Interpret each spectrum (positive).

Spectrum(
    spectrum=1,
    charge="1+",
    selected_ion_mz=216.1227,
    data=[(57.033, 41, "C3H5O+"), (69.070, 104, "C5H9+"), (86.096, 999, "C5H12N+"), (102.055, 162, "C4H8NO2+"), (120.065, 128, "C4H10NO3+ loss of C6H8O"), (170.117, 285, "C9H16NO2+ loss of CH2O2"), (188.128, 514, "C9H18NO3+ loss of CO"), (198.112, 113, "C10H16NO3+ loss of H2O"), (216.123, 201, "C10H18NO4+ precursor")]
)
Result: Composition C10H18NO4+; not identified further. Estimated probability 1.00. RT 4.4 min.
Candidates, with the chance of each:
- CCC(C)C1NC(=O)C(C(C)O)OC1=O as [M+H]+ 0.09
- CCC(C)C(NC(=O)C(O)C(C)O)C(=O)O as [M+H-H2O]+ (in silico) 0.09
- other 0.82

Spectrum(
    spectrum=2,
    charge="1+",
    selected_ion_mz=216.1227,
    data=[(43.018, 117, "C2H3O+"), (57.033, 62, "C3H5O+"), (69.070, 197, "C5H9+"), (85.866, 35), (86.096, 999, "C5H12N+"), (98.974, 42), (112.074, 53), (120.081, 46, "C8H10N+ loss of C2H8O4")]
)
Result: Composition C10H18NO4+; not identified further. Estimated probability 0.99. RT 4.5 min.

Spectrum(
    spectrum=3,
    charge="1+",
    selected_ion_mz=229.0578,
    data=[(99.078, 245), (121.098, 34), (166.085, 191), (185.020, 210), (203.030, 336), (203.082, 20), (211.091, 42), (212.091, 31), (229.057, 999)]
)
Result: No confident match or formula. RT 4.9 min.

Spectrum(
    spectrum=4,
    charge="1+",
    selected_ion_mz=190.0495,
    data=[(43.017, 228, "C2H3O+"), (55.053, 169), (62.929, 54), (65.038, 249, "C5H5+"), (92.049, 638, "C6H6N+ loss of C4H2O3"), (93.013, 375), (102.034, 503, "C7H4N+ loss of C3H4O3"), (114.918, 42), (116.976, 259), (120.044, 330, "C7H6NO+ loss of C3H2O2"), (121.028, 65, "C7H5O2+ loss of C3H3NO"), (135.010, 73), (147.068, 89), (148.039, 999, "C8H6NO2+ loss of C2H2O"), (148.147, 32)]
)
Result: Ion C10H8NO3+, likely [M+H]+ of C10H7NO3; structure open. Estimated probability 0.93. RT 5.0 min.
Candidates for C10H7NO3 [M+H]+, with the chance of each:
- 1-Acetylisatin, CC(=O)N1C(=O)C(=O)c2ccccc21 0.33
- other 0.67

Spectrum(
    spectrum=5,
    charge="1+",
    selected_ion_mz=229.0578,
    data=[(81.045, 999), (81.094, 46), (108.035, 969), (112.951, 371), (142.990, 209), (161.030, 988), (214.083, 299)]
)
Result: No confident match or formula. RT 4.8 min.

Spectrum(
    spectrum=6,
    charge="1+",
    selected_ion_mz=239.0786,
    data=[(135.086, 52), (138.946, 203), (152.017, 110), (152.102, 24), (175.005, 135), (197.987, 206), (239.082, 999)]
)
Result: Unknown. RT 4.8 min.

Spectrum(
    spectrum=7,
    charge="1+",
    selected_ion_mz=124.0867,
    data=[(42.033, 999, "C2H4N+ loss of C4H6N2"), (55.054, 160, "C4H7+ loss of C2H3N3"), (66.034, 235, "C4H4N+ loss of C2H6N2"), (73.002, 160), (73.034, 34), (83.060, 467, "C4H7N2+ loss of C2H3N"), (107.058, 70), (124.087, 707, "C6H10N3+ precursor")]
)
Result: Composition C6H10N3+; not identified further. Estimated probability 1.00. RT 5.3 min.

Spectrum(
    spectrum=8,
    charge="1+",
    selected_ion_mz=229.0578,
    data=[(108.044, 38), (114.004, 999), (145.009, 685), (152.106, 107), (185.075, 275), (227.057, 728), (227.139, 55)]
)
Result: Not annotated. RT 5.2 min.

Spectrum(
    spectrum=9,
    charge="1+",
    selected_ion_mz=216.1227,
    data=[(57.034, 106, "C3H5O+"), (59.049, 33), (69.070, 167, "C5H9+"), (86.096, 999, "C5H12N+"), (102.055, 237, "C4H8NO2+"), (112.076, 46, "C6H10NO+"), (120.064, 66), (127.111, 52, "C8H15O+ loss of C2H3NO3"), (170.118, 372, "C9H16NO2+ loss of CH2O2"), (188.128, 384, "C9H18NO3+ loss of CO"), (198.110, 130), (216.123, 352, "C10H18NO4+ precursor")]
)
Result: Composition C10H18NO4+; not identified further. Estimated probability 1.00. RT 4.5 min.
Candidates, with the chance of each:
- CCC(C)C1NC(=O)C(C(C)O)OC1=O as [M+H]+ 0.09
- CCC(C)C(NC(=O)C(O)C(C)O)C(=O)O as [M+H-H2O]+ (in silico) 0.09
- other 0.82

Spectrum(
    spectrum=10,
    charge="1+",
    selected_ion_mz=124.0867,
    data=[(42.033, 999, "C2H4N+ loss of C4H6N2"), (46.987, 42), (83.060, 280, "C4H7N2+ loss of C2H3N"), (107.062, 50), (124.087, 608, "C6H10N3+ precursor")]
)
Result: Composition C6H10N3+; not identified further. Estimated probability 1.00. RT 5.3 min.

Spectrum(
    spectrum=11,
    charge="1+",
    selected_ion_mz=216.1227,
    data=[(41.038, 42, "C3H5+"), (44.049, 41, "C2H6N+"), (57.033, 113, "C3H5O+"), (69.070, 222, "C5H9+"), (86.096, 999, "C5H12N+")]
)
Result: Composition C10H18NO4+; not identified further. Estimated probability 0.99. RT 4.4 min.

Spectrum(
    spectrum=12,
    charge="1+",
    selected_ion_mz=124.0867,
    data=[(42.033, 999, "C2H4N+ loss of C4H6N2"), (42.067, 34), (55.002, 60), (59.060, 33), (82.934, 89), (83.060, 223, "C4H7N2+ loss of C2H3N"), (119.990, 34), (124.087, 595, "C6H10N3+ precursor")]
)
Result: Ion C6H10N3+, likely [M+H]+ of C6H9N3; structure open. Estimated probability 0.96. RT 5.2 min.
Candidates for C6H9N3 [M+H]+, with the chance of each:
- 2,4,6-trimethyl-1,3,5-triazine, Cc1nc(C)nc(C)n1 0.15
- Cyanomethine, Cc1cc(N)nc(C)n1 0.09
- 2,5-dimethylpyrimidin-4-amine, Cc1ncc(C)c(N)n1 0.03
- other 0.73

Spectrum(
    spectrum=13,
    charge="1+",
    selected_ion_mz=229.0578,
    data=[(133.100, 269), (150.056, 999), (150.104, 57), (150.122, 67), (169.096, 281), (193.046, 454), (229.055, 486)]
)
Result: Unassigned. RT 4.8 min.

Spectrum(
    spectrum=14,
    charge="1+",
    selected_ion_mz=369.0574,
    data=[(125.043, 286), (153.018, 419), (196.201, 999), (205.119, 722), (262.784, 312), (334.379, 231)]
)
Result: No annotation. RT 5.3 min.

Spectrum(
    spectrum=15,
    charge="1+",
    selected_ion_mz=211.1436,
    data=[(41.038, 999, "C3H5+"), (42.032, 82), (43.017, 107, "C2H3O+"), (55.054, 287, "C4H7+"), (57.069, 152, "C4H9+"), (67.041, 128), (77.039, 105, "C6H5+"), (79.054, 76, "C6H7+"), (82.064, 114, "C5H8N+"), (83.060, 75, "C4H7N2+"), (94.040, 44), (106.062, 41), (120.082, 136), (177.097, 32)]
)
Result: Composition C11H19N2O2+; not identified further. Estimated probability 0.92. RT 4.5 min.

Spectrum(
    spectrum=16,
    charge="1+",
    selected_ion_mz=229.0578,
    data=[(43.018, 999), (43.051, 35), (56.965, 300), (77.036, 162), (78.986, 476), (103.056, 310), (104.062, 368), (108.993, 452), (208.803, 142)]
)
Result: No annotation. RT 4.9 min.

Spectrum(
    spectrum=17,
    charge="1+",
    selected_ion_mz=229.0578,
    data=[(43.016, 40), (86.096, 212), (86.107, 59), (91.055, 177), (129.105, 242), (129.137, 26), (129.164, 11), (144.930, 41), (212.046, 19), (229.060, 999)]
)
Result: No annotation. RT 5.0 min.

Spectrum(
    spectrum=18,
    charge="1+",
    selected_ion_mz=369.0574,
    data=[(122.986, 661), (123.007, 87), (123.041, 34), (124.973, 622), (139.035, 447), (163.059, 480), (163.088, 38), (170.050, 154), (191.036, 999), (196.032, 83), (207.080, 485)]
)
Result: Unknown. RT 5.3 min.

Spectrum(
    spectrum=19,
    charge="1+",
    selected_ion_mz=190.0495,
    data=[(43.018, 108, "C2H3O+"), (44.991, 245), (60.985, 103), (65.038, 372, "C5H5+"), (72.986, 143), (77.038, 999, "C6H5+"), (79.028, 241), (84.077, 81), (102.035, 197, "C7H4N+ loss of C3H4O3"), (103.955, 91), (130.030, 60)]
)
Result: Ion C10H8NO3+, likely [M+H]+ of C10H7NO3; structure open. Estimated probability 0.93. RT 5.0 min.
Candidates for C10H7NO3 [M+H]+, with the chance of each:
- 1-Acetylisatin, CC(=O)N1C(=O)C(=O)c2ccccc21 0.13
- methyl 4-(3-oxoprop-1-ynyl)pyridine-2-carboxylate, COC(=O)c1cc(C#CC=O)ccn1 0.04
- O=c1occc2cc(C3CO3)ncc12 (in silico) 0.03
- other 0.80

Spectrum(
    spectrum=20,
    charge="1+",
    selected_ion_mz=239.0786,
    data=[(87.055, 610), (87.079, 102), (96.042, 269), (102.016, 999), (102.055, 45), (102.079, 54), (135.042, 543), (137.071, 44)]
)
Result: Not annotated. RT 4.8 min.

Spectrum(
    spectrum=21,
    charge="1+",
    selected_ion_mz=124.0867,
    data=[(42.033, 999, "C2H4N+ loss of C4H6N2"), (42.068, 30), (52.025, 77), (55.934, 107), (67.934, 375), (81.938, 76), (83.061, 479, "C4H7N2+ loss of C2H3N"), (107.060, 113, "C6H7N2+ loss of NH3"), (124.086, 702, "C6H10N3+ precursor")]
)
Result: Composition C6H10N3+; not identified further. Estimated probability 1.00. RT 4.9 min.

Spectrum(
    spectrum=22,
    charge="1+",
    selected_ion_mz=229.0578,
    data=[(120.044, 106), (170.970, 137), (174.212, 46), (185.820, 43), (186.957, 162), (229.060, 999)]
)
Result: Not annotated. RT 5.2 min.

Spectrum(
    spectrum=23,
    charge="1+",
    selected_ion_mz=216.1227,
    data=[(59.049, 42, "C3H7O+"), (69.069, 118), (86.096, 999, "C5H12N+"), (102.055, 192, "C4H8NO2+"), (112.075, 56, "C6H10NO+"), (120.065, 90, "C4H10NO3+ loss of C6H8O"), (132.102, 43, "C6H14NO2+ loss of C4H4O2"), (170.118, 362, "C9H16NO2+ loss of CH2O2"), (188.128, 599, "C9H18NO3+ loss of CO"), (198.111, 85, "C10H16NO3+ loss of H2O"), (216.123, 95, "C10H18NO4+ precursor")]
)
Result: Composition C10H18NO4+; not identified further. Estimated probability 1.00. RT 4.5 min.
Candidates, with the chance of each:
- CCC(C)C1NC(=O)C(C(C)O)OC1=O as [M+H]+ 0.09
- CCC(C)C(NC(=O)C(O)C(C)O)C(=O)O as [M+H-H2O]+ (in silico) 0.09
- other 0.82

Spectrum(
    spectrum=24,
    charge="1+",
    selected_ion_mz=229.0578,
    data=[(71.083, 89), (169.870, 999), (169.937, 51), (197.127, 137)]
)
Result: Not annotated. RT 4.9 min.

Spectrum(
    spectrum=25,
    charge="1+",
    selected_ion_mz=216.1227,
    data=[(41.038, 63, "C3H5+"), (44.049, 43, "C2H6N+"), (57.033, 124, "C3H5O+"), (69.070, 256, "C5H9+"), (85.028, 34), (86.096, 999, "C5H12N+")]
)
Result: Composition C10H18NO4+; not identified further. Estimated probability 0.99. RT 4.4 min.

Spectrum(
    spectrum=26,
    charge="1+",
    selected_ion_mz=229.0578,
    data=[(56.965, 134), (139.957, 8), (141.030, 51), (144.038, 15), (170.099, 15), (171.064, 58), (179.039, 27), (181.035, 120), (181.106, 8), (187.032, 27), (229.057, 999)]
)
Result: No annotation. RT 5.1 min.

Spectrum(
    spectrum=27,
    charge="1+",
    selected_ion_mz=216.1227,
    data=[(41.038, 999, "C3H5+"), (42.032, 65), (43.016, 84), (44.049, 803, "C2H6N+"), (45.034, 41, "C2H5O+"), (57.033, 436, "C3H5O+"), (57.069, 139, "C4H9+"), (58.064, 87, "C3H8N+"), (69.033, 93, "C4H5O+"), (69.069, 534, "C5H9+"), (77.037, 81), (84.959, 44), (85.028, 124, "C4H5O2+"), (86.096, 399, "C5H12N+"), (105.052, 69)]
)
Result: Ion C10H18NO4+, likely [M+H]+ of C10H17NO4; structure open. Estimated probability 0.95. RT 4.5 min.

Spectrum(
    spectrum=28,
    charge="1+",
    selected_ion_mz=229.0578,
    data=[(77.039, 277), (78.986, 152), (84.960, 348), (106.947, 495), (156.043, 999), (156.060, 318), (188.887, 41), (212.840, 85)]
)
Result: Unknown. RT 5.1 min.

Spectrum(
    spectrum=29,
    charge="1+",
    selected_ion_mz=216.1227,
    data=[(41.038, 999, "C3H5+"), (44.049, 844, "C2H6N+"), (57.053, 300), (69.069, 537, "C5H9+"), (69.102, 60), (86.098, 249)]
)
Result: Ion C10H18NO4+, likely [M+H]+ of C10H17NO4; structure open. Estimated probability 0.94. RT 4.5 min.

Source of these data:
Organism: Aspergillus section Flavi
Mass spectrometer: Agilent Quadrupole Time-of-Flight LC/MS
Time: 7 days
Medium: Czapek yeast agar (CYA)
Material: agar culture plugs
Extract: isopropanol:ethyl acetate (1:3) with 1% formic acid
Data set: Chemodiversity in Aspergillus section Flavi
